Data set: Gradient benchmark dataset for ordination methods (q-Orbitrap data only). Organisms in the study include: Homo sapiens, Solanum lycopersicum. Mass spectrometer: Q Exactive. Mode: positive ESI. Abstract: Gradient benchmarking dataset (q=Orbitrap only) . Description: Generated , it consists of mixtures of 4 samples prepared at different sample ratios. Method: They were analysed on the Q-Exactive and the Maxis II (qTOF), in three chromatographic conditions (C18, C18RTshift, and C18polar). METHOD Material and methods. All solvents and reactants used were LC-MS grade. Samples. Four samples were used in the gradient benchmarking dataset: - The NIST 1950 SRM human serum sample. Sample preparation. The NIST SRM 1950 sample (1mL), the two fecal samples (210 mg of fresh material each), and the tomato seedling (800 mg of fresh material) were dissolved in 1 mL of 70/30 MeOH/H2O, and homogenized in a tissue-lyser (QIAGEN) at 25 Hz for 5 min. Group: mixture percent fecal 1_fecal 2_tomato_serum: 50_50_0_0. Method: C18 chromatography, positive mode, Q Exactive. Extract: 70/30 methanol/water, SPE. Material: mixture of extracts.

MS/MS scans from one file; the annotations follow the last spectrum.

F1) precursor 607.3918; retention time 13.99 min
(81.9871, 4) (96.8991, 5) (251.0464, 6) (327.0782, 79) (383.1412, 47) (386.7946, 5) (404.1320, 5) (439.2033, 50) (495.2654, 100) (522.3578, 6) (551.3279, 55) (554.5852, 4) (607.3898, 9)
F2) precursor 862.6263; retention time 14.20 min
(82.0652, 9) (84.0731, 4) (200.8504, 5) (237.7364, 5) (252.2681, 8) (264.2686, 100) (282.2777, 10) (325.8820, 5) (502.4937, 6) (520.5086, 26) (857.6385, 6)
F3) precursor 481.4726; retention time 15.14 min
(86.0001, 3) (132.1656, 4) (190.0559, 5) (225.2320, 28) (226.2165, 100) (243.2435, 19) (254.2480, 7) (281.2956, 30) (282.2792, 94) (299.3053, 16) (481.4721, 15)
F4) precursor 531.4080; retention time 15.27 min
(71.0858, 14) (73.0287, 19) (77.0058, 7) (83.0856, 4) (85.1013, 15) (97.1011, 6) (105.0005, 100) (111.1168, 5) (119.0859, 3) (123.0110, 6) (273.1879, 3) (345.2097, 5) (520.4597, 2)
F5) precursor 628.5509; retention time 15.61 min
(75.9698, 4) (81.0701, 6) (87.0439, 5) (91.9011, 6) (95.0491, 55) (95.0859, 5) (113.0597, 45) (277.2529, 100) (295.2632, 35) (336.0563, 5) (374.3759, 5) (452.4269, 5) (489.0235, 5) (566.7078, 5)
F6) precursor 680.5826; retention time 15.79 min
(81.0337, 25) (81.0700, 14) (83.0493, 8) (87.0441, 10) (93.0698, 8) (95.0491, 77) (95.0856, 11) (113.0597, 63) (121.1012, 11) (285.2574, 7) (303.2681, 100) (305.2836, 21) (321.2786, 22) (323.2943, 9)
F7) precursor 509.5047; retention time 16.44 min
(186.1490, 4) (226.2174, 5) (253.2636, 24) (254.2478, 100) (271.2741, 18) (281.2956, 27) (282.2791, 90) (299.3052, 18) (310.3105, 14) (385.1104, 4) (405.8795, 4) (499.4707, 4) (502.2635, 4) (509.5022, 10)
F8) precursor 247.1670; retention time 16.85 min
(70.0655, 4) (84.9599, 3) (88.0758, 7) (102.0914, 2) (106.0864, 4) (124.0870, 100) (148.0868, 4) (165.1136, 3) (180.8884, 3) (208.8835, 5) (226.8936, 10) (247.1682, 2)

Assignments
F1 (607.3918): Ion C38H56O4P+, likely [M+H]+ of C38H55O4P; structure open. Likely class: Organic phosphoric acids and derivatives.
Possible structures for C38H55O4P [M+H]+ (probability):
  0.15 CC(C)(C)c1ccc(OP(=O)(Oc2ccc(C(C)(C)C)cc2C(C)(C)C)Oc2ccc(C(C)(C)C)cc2C(C)(C)C)cc1 (in silico)
  0.14 (2-tert-butylphenyl) bis(2,4-ditert-butylphenyl) phosphate, CC(C)(C)c1ccc(OP(=O)(Oc2ccccc2C(C)(C)C)Oc2ccc(C(C)(C)C)cc2C(C)(C)C)c(C(C)(C)C)c1
  0.71 other
Fragment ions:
  607.3898 C38H56O4P+ precursor
  551.3279 C34H48O4P+ (loss of C4H8)
  495.2654 C30H40O4P+
  439.2033 C26H32O4P+
  383.1412 C22H24O4P+
  327.0782 C18H16O4P+
  251.0464 C12H12O4P+
F2 (862.6263): Ion C46H88NO13+, likely [M+H]+ of C46H87NO13; structure open. Likely class: Sphingolipids.
Fragment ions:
  520.5086 C34H66NO2+
  264.2686 C18H34N+
  252.2681 C17H34N+
  82.0652 C5H8N+
F3 (481.4726): Ion C30H61N2O2+, likely [M+H]+ of C30H60N2O2; structure open.
Possible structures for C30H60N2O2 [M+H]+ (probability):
  0.18 CCCCCCCCCCCCCCCC(=O)NCCNC(=O)CCCCCCCCCCC (in silico)
  0.82 other
Fragment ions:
  481.4721 C30H61N2O2+ precursor
  299.3053 C18H39N2O+
  282.2792 C18H36NO+
  281.2956 C18H37N2+
  254.2480 C16H32NO+
  243.2435 C14H31N2O+
  226.2165 C14H28NO+
  225.2320 C14H29N2+
F4 (531.4080): C30H58O5S, [M+H]+: C(CCCCC)CCCCCCOC(=O)CCSCCC(=O)OCCCCCCC(O)CCCCC or an isomer (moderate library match). Chain isomers are possible. Class: Organic acids and derivatives / Carboxylic acids and derivatives.
Fragment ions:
  345.2097 C18H33O4S+
  273.1879 C15H29O2S+
  123.0110 C3H7O3S+
  119.0859 C9H11+
  111.1168 C8H15+
  105.0005 C3H5O2S+
  97.1011 C7H13+
  85.1013 C6H13+
  83.0856 C6H11+
  77.0058 C2H5OS+
  73.0287 C3H5O2+
  71.0858 C5H11+
F5 (628.5509): Ion C37H74NO6+, likely [M+NH4]+ of C37H70O6; structure open.
Fragment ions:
  295.2632 C19H35O2+
  277.2529 C19H33O+
  113.0597 C6H9O2+
  95.0859 C7H11+
  95.0491 C6H7O+
  87.0439 C4H7O2+
  81.0701 C6H9+
F6 (680.5826): Tentative composition C41H78NO6+. Another ion of the same compound would help confirm this.
Fragment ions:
  323.2943 C21H39O2+
  321.2786 C21H37O2+
  305.2836 C21H37O+
  303.2681 C21H35O+
  285.2574 C21H33+
  121.1012 C9H13+
  113.0597 C6H9O2+
  95.0856 C7H11+
  95.0491 C6H7O+
  93.0698 C7H9+
  87.0441 C4H7O2+
  83.0493 C5H7O+
  81.0700 C6H9+
  81.0337 C5H5O+
F7 (509.5047): Ion C32H65N2O2+, likely [M+H]+ of C32H64N2O2; structure open. Likely class: Fatty Acyls.
Possible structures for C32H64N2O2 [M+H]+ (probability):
  0.50 N-[2-(tetradecanoylamino)ethyl]hexadecanamide, CCCCCCCCCCCCCCCC(=O)NCCNC(=O)CCCCCCCCCCCCC
  0.50 other
Fragment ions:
  509.5022 C32H65N2O2+ precursor
  310.3105 C20H40NO+
  299.3052 C18H39N2O+
  282.2791 C18H36NO+
  281.2956 C18H37N2+
  271.2741 C16H35N2O+
  254.2478 C16H32NO+
  253.2636 C16H33N2+
  226.2174 C14H28NO+
  186.1490 C10H20NO2+
F8 (247.1670): Ion formula C12H19N6+; adduct and structure open.
Fragment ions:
  247.1682 C12H19N6+ precursor
  148.0868 C8H10N3+ (loss of C4H9N3)
  124.0870 C6H10N3+
